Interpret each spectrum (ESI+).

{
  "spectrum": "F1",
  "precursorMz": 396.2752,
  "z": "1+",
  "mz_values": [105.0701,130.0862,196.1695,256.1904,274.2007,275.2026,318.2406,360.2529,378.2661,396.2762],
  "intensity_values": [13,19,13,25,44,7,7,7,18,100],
  "ann": ["C8H9+","C6H12NO2+","C12H22NO+","C14H26NO3+","C14H28NO4+","","","C22H34NO3+","C22H36NO4+","precursor"]
}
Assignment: C22H38NO5+; most likely C22H37NO5 as [M+H]+. No structure assigned. Estimated probability 0.80. RT 151 s.

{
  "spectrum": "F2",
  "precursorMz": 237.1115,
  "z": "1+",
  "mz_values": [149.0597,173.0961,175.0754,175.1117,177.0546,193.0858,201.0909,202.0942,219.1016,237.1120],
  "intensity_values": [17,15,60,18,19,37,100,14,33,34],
  "ann": ["C9H9O2+","C12H13O+","C11H11O2+","C12H15O+","C10H9O3+","C11H13O3+","C13H13O2+","","C13H15O3+","precursor"]
}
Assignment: C13H17O4+; most likely C13H16O4 as [M+H]+. No structure assigned. Estimated probability 0.92. RT 150 s.
Candidates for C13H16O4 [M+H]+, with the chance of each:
- COc1cccc2c1C(=O)OC(CC(C)O)C2 (in silico) (19%)
- other (81%)

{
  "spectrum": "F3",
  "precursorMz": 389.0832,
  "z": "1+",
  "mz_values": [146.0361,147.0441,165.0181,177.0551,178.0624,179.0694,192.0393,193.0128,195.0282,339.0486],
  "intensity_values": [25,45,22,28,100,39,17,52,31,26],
  "ann": ["C9H6O2+•","C9H7O2+","C8H5O4+","C10H9O3+","C10H10O3+•","C10H11O3+","","C9H5O5+","C9H7O5+","C18H11O7+"]
}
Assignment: C19H17O9+; most likely C19H16O9 as [M+H]+. No structure assigned. Class: Coumarinolignans. Estimated probability 1.00. RT 153 s.

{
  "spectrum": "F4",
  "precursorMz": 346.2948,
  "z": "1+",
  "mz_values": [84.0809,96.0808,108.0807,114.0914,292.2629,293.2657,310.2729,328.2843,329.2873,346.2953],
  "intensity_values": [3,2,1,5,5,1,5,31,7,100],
  "ann": ["C5H10N+","C6H10N+","C7H10N+","C6H12NO+","C19H34NO+","","C19H36NO2+","C19H38NO3+","","precursor"]
}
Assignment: C19H40NO4+; most likely C19H39NO4 as [M+H]+. No structure assigned. Estimated probability 0.91. RT 154 s.

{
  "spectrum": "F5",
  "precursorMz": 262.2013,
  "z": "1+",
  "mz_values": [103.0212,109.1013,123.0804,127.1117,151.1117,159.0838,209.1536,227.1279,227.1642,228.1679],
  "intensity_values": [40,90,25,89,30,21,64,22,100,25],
  "ann": ["","C8H13+","C8H11O+","C8H15O+","C10H15O+","","C13H21O2+","","C13H23O3+",""]
}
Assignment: C13H28NO4+; most likely C13H24O4 as [M+NH4]+. No structure assigned. Estimated probability 0.94. RT 150 s.
Candidates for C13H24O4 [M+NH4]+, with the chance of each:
- CC(=O)CCC(O)C1(C)CCC(C(C)(C)O)O1 (11%)
- other (89%)

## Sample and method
Organism: Mus musculus
Mass spectrometer: Q Exactive
Study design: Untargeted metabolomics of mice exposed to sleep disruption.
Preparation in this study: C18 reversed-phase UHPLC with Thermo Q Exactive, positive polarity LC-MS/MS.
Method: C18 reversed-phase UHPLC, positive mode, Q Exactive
Treatment: sleep disruption (group not specified)
Strain: C57BL/6N
Title: ONR MouseStudy
Tags: Sleep disruption
Repository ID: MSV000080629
